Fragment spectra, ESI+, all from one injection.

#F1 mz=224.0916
224.0916 100 (C11H14NO4+ (precursor)); 164.0707 91 (C9H10NO2+ loss of C2H4O2); 98.0604 39 (C5H8NO+); 195.0759 19; 136.0758 19 (C8H10NO+ loss of C3H4O3); 84.9603 14; 206.0814 12 (C11H12NO3+ loss of H2O); 160.0758 12 (C10H10NO+ loss of CH2O2 + H2O); 121.0652 11 (C8H9O+); 155.9747 11; 97.0288 10 (C5H5O2+); 188.0704 8 (C11H10NO2+ loss of 2 H2O); 105.0704 7 (C8H9+); 120.0450 7 (C7H6NO+)
-> Ion formula C11H14NO4+; adduct and structure open. Estimated probability 0.99. RT 4.6 min.

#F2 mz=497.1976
138.0550 100 (C7H8NO2+); 204.0866 46 (C8H14NO5+ HexNAc oxonium); 126.0551 41 (C6H8NO2+); 168.0654 25 (C8H10NO3+); 186.0760 18 (C8H12NO4+); 144.0656 18 (C6H10NO3+); 84.0450 17 (C4H6NO+); 96.0449 9; 276.1080 6 (C11H18NO7+ (piece *C1C(CO)OC(O)C(NC(C)=O)C1OC(C)C(=O)O)); 98.0605 4 (C5H8NO+)
-> Putatively (NAG)(NAM)-None (C19H32N2O13, [M+H]+): O1C(O)C(NC(C)=O)C(OC(C)C(=O)O)C(OC2OC(CO)C(O)C(O)C2NC(C)=O)C1CO. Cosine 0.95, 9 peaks. RT 3.9 min.

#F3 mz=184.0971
138.0549 100 (C7H8NO2+ loss of C2H6O); 126.0552 69 (C6H8NO2+ loss of C3H6O); 114.0552 57 (C5H8NO2+ loss of C4H6O); 144.0656 36 (C6H10NO3+ loss of C3H4); 168.0656 31 (C8H10NO3+ loss of CH4); 85.0291 26 (C4H5O2+ loss of C5H9NO); 84.0451 25 (C4H6NO+); 96.0449 20 (C5H6NO+ loss of C4H8O2); 98.0604 20 (C5H8NO+ loss of C4H6O2); 140.0705 19 (C7H10NO2+ loss of C2H4O); 70.0659 13 (C4H8N+); 82.0658 12 (C5H8N+); 115.0588 11; 134.9197 10
-> Ion formula C9H14NO3+; adduct and structure open. Estimated probability 0.99. RT 3.9 min.

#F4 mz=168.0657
109.0288 100 (C6H5O2+ loss of C2H5NO); 81.0341 23 (C5H5O+ loss of C3H5NO2); 127.0392 12 (C6H7O3+ loss of C2H3N)
-> Ion formula C8H10NO3+; adduct and structure open. Estimated probability 0.99. RT 4.8 min.

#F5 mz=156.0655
138.0550 100 (C7H8NO2+ loss of H2O); 86.0970 25; 156.0651 22 (C7H10NO3+ (precursor)); 82.0658 21 (C5H8N+ loss of C2H2O3); 110.0604 19 (C6H8NO+ loss of CH2O2); 126.0551 17 (C6H8NO2+ loss of CH2O); 111.0807 12; 154.0496 7; 72.0814 6 (C4H10N+ loss of C3O3); 70.0658 6 (C4H8N+ loss of C3H2O3); 81.0704 5 (C6H9+ loss of CHNO3); 80.0501 5 (C5H6N+ loss of C2H4O3); 79.0549 5 (C6H7+ loss of CH3NO3); 96.0813 4
-> C7H10NO3+; most likely C7H9NO3 as [M+H]+. No structure assigned. Estimated probability 0.93. RT 4.5 min.

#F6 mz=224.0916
224.0917 100 (C11H14NO4+ (precursor)); 105.0702 98 (C8H9+); 164.0705 44 (C9H10NO2+ loss of C2H4O2); 98.0604 20 (C5H8NO+); 122.0603 13 (C7H8NO+); 206.0811 12 (C11H12NO3+ loss of H2O); 178.0866 10 (C10H12NO2+ loss of CH2O2); 164.1073 10; 206.1180 9; 155.9747 7; 136.0758 6 (C8H10NO+ loss of C3H4O3); 200.9731 6; 146.0598 5 (C9H8NO+ loss of C2H6O3); 121.0649 5 (C8H9O+)
-> C11H14NO4+; most likely C11H13NO4 as [M+H]+. No structure assigned. Estimated probability 0.84. RT 4.2 min.

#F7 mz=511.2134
138.0550 100 (C7H8NO2+); 204.0867 36 (C8H14NO5+); 126.0551 28 (C6H8NO2+); 168.0654 23 (C8H10NO3+); 186.0762 22 (C8H12NO4+); 144.0655 13 (C6H10NO3+); 84.0450 11 (C4H6NO+); 96.0449 9 (C5H6NO+); 98.0605 5 (C5H8NO+); 276.1063 4
-> Ion formula C20H35N2O13+; adduct and structure open. Likely class: Organooxygen compounds. Estimated probability 1.00. RT 4.2 min.

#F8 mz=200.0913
200.0920 100 (C9H14NO4+ (precursor)); 158.0813 37 (C7H12NO3+ loss of C2H2O); 128.0707 27 (C6H10NO2+ loss of C3H4O2); 115.0392 24 (C5H7O3+ loss of C4H7NO); 98.0605 22 (C5H8NO+); 138.0551 22 (C7H8NO2+ loss of C2H6O2); 140.0705 20 (C7H10NO2+ loss of C2H4O2); 86.0065 19; 97.0289 17 (C5H5O2+); 181.9660 17; 182.0815 17 (C9H12NO3+ loss of H2O); 164.0166 16; 86.0607 16 (C4H8NO+); 164.0707 16 (C9H10NO2+ loss of 2 H2O)
-> Ion formula C9H14NO4+; adduct and structure open. Estimated probability 0.94. RT 4.8 min.

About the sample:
Acquired on: Q Exactive
Sample: run type: medium control; extract: methanol; medium: YMS
Dataset: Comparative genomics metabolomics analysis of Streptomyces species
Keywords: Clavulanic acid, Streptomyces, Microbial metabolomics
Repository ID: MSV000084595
